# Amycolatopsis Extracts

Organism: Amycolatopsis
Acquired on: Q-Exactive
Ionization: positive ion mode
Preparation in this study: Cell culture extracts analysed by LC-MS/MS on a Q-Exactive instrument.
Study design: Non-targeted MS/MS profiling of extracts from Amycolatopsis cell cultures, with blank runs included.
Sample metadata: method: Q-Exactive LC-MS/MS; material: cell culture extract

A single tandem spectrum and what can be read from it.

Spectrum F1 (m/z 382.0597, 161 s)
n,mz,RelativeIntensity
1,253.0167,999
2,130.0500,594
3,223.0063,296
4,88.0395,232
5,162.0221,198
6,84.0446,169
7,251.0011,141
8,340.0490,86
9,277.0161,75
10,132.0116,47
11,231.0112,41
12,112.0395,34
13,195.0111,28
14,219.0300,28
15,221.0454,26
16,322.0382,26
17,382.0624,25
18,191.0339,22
Ion formula probably C16H16NO8S+. Class: Carboxylic acids and derivatives. Estimated probability 0.84.
Peak formulas, by exact mass: 382.0624 = C16H16NO8S+ precursor; 340.0490 = C14H14NO7S+ (loss of C2H2O); 277.0161 = C13H9O5S+; 253.0167 = C11H9O5S+; 251.0011 = C11H7O5S+; 231.0112 = C12H7O3S+; 223.0063 = C10H7O4S+; 162.0221 = C5H8NO3S+; 132.0116 = C4H6NO2S+; 130.0500 = C5H8NO3+; 88.0395 = C3H6NO2+; 84.0446 = C4H6NO+
